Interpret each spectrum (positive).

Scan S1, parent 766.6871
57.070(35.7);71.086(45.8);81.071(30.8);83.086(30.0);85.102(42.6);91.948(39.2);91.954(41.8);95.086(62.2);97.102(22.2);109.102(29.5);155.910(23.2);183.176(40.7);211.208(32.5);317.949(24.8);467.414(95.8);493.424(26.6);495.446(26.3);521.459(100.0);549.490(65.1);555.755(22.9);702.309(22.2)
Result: Ion C47H92NO6+, likely [M+NH4]+ of C47H88O6; structure open. Eluted at 1199 s. Collision energy 27.5.
Peak formulas, by exact mass: 549.490: C35H65O4+; 521.459: C33H61O4+; 495.446: C31H59O4+; 493.424: C31H57O4+; 467.414: C29H55O4+; 211.208: C14H27O+; 183.176: C12H23O+; 109.102: C8H13+; 97.102: C7H13+; 95.086: C7H11+; 85.102: C6H13+; 83.086: C6H11+; 81.071: C6H9+; 71.086: C5H11+; 57.070: C4H9+

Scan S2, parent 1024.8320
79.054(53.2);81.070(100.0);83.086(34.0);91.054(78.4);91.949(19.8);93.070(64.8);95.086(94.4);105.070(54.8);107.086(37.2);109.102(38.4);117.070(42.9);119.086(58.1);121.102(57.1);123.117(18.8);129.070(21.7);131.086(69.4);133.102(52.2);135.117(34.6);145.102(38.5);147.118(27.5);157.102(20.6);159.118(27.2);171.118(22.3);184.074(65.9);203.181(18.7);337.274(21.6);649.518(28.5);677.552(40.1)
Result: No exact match. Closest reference: TG 58:8 ([M+NH4]+ 948.8015), shifted by +76.0313 (+C6H4). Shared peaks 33, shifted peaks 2. Likely C67H106O6, observed as [M+NH4]+. The formula is firmer than the structure. Eluted at 1219 s. Collision energy 27.5.
Peak formulas, by exact mass: 677.552: C45H73O4+; 649.518: C43H69O4+; 203.181: C15H23+; 171.118: C13H15+; 159.118: C12H15+; 157.102: C12H13+; 147.118: C11H15+; 145.102: C11H13+; 135.117: C10H15+; 133.102: C10H13+; 131.086: C10H11+; 129.070: C10H9+; 123.117: C9H15+; 121.102: C9H13+; 119.086: C9H11+; 117.070: C9H9+; 109.102: C8H13+; 107.086: C8H11+; 105.070: C8H9+; 95.086: C7H11+; 93.070: C7H9+; 91.054: C7H7+

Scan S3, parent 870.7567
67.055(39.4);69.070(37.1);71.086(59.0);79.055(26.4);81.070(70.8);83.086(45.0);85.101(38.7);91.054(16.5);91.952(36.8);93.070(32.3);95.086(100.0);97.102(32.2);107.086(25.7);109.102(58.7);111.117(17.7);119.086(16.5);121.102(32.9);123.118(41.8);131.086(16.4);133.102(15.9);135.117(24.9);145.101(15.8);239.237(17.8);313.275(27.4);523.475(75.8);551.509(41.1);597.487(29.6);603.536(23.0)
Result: The ion is C55H100NO6+. Eluted at 1223 s. Collision energy 27.5.
Peak formulas, by exact mass: 603.536: C39H71O4+; 597.487: C39H65O4+; 523.475: C33H63O4+; 313.275: C19H37O3+; 239.237: C16H31O+; 145.101: C11H13+; 135.117: C10H15+; 133.102: C10H13+; 131.086: C10H11+; 123.118: C9H15+; 121.102: C9H13+; 119.086: C9H11+; 111.117: C8H15+; 109.102: C8H13+; 107.086: C8H11+; 97.102: C7H13+; 95.086: C7H11+; 93.070: C7H9+; 91.054: C7H7+; 85.101: C6H13+; 83.086: C6H11+; 81.070: C6H9+; 79.055: C6H7+; 71.086: C5H11+; 69.070: C5H9+; 67.055: C5H7+

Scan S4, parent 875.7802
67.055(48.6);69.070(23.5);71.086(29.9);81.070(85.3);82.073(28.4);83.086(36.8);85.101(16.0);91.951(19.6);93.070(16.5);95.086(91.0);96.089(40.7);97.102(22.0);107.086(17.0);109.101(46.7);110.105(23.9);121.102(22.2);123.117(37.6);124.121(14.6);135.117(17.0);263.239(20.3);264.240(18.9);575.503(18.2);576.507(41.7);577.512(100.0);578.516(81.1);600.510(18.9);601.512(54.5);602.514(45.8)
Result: The ion is C54H103N2O6+. Another ion of the same compound would help confirm this. Eluted at 1226 s. Collision energy 27.5.
Peak formulas, by exact mass: 602.514: C38H68NO4+; 601.512: C38H67NO4+•; 578.516: C36H68NO4+; 577.512: C36H67NO4+•; 263.239: C18H31O+; 135.117: C10H15+; 123.117: C9H15+; 121.102: C9H13+; 109.101: C8H13+; 107.086: C8H11+; 97.102: C7H13+; 95.086: C7H11+; 93.070: C7H9+; 85.101: C6H13+; 83.086: C6H11+; 81.070: C6H9+; 71.086: C5H11+; 69.070: C5H9+; 67.055: C5H7+

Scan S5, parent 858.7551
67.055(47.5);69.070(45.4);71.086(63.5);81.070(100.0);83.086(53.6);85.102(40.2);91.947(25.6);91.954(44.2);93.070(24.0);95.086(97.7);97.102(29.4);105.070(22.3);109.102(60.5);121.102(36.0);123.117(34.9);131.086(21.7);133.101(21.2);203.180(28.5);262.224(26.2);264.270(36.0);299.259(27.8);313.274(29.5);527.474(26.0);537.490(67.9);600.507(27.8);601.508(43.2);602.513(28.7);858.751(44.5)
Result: The ion is C54H100NO6+. Class: Glycerolipids. Eluted at 1227 s. Collision energy 27.5.
Peak formulas, by exact mass: 858.751: C54H100NO6+ precursor; 602.513: C38H68NO4+; 601.508: C38H67NO4+•; 537.490: C34H65O4+; 527.474: C35H61NO2+•; 313.274: C19H37O3+; 299.259: C18H35O3+; 264.270: C18H34N+; 203.180: C15H23+; 133.101: C10H13+; 131.086: C10H11+; 123.117: C9H15+; 121.102: C9H13+; 109.102: C8H13+; 105.070: C8H9+; 97.102: C7H13+; 95.086: C7H11+; 93.070: C7H9+; 85.102: C6H13+; 83.086: C6H11+; 81.070: C6H9+; 71.086: C5H11+; 69.070: C5H9+; 67.055: C5H7+

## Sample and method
MS platform: Thermo Q Exactive Orbitrap
Sample metadata: run type: pooled QC; material: Blood (plasma); chromatography: Reversed phase; Thermo Acclaim C30 (150 x 2.1mm,3um)
Title: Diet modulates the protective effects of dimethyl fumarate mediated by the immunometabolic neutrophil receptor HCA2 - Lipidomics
